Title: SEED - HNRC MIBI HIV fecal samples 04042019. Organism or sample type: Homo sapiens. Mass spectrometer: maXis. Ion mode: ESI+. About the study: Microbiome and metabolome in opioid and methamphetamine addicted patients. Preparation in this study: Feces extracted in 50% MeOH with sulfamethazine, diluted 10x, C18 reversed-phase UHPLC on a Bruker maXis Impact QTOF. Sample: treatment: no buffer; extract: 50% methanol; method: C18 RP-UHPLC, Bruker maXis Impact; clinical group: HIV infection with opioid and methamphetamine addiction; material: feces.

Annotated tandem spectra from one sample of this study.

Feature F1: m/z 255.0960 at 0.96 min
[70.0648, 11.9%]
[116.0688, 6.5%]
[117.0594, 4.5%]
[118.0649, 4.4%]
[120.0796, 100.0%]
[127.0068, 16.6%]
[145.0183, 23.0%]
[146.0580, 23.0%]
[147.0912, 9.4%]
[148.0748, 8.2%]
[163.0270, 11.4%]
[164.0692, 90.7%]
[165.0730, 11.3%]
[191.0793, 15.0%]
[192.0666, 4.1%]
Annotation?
Ion formula C11H15N2O5+; adduct and structure open.
Annotated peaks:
  191.0793 = C10H11N2O2+ (CH2O2 + H2O lost)
  164.0692 = C9H10NO2+ (C2H5NO3 lost)
  148.0748 = C9H10NO+
  147.0912 = C9H11N2+
  146.0580 = C9H8NO+
  120.0796 = C8H10N+
  118.0649 = C8H8N+
  116.0688 = C5H10NO2+
  70.0648 = C4H8N+

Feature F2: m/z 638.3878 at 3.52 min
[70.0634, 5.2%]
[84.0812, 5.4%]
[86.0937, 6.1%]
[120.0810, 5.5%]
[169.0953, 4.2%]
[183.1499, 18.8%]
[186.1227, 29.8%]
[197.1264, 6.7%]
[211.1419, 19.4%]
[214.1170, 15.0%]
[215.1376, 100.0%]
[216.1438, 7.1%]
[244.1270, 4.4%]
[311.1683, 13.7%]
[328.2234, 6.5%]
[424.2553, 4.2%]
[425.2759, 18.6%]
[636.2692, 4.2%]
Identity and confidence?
C30H52N7O8+; most likely C30H51N7O8 as [M+H]+. No structure assigned. Class: Polypeptides.
Annotated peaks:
  425.2759 = C26H37N2O3+
  215.1376 = C10H19N2O3+
  214.1170 = C9H16N3O3+
  211.1419 = C11H19N2O2+
  197.1264 = C10H17N2O2+
  186.1227 = C8H16N3O2+
  169.0953 = C8H13N2O2+
  70.0634 = C4H8N+

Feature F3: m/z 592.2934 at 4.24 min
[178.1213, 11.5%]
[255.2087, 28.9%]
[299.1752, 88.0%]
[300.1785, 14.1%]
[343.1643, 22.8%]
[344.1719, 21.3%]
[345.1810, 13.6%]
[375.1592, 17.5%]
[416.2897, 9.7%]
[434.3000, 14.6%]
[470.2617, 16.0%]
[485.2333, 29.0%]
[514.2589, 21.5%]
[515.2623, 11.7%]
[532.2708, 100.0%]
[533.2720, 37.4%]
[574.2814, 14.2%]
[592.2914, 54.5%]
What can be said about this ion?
Formula only (level 4): C31H47NO6P2, [M+H]+.
Annotated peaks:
  592.2914 = C31H48NO6P2+ (precursor)
  574.2814 = C31H46NO5P2+ (H2O lost)
  532.2708 = C29H44NO4P2+ (C2H4O2 lost)
  515.2623 = C26H45O6P2+ (C5H3N lost)
  514.2589 = C29H42NO3P2+ (C2H6O3 lost)
  485.2333 = C28H39O3P2+
  255.2087 = C19H27+
  178.1213 = C11H16NO+

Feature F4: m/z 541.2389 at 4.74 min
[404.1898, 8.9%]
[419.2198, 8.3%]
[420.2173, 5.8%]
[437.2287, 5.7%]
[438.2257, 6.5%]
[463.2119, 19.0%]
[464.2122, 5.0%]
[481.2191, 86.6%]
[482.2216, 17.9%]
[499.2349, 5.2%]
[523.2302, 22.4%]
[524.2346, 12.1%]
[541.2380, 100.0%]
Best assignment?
C28H38NaO9+; most likely C28H38O9 as [M+Na]+. No structure assigned.
Annotated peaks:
  541.2380 = C28H38NaO9+ (precursor)
  524.2346 = C28H37NaO8+•
  481.2191 = C28H33O7+ (H5NaO2 lost)
  437.2287 = C27H33O5+
  404.1898 = C24H29NaO4+•

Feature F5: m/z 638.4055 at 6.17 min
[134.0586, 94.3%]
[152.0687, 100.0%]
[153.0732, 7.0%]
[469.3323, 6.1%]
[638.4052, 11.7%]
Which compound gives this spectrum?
C38H56NO7+; most likely C38H55NO7 as [M+H]+. No structure assigned. Class: Prenol lipids.
Annotated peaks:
  638.4052 = C38H56NO7+ (precursor)
  152.0687 = C8H10NO2+
  134.0586 = C8H8NO+
Candidates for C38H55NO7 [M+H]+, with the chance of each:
  CNc1ccccc1C(=O)OC1CC2(C)C(O)CC3(C)C(C(=O)CC4C5(C)CCC(O)C(C)(CO)C5CCC43C)C2CC1(C)C=O 0.44
  CNc1ccccc1C(=O)OC1CC2(C)C(O)CC3(C)C4(C)CCC5C(C)(CO)C(O)CCC5(C)C4CC4OC43C2CC1(C)C=O 0.18
  something else 0.38

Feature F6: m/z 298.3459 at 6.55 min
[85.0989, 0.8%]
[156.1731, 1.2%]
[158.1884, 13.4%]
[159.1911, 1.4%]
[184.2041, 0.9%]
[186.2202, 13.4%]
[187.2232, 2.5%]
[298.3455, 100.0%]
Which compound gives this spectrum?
Ion formula C20H44N+; adduct and structure open. Class: Organonitrogen compounds.
Annotated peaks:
  298.3455 = C20H44N+ (precursor)
  186.2202 = C12H28N+
  184.2041 = C12H26N+
  158.1884 = C10H24N+
  156.1731 = C10H22N+

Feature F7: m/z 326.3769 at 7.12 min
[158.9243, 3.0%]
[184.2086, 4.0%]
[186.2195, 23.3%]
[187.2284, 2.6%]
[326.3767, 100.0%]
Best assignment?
Ion formula C22H48N+; adduct and structure open. Class: Organonitrogen compounds.
Annotated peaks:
  326.3767 = C22H48N+ (precursor)
  186.2195 = C12H28N+
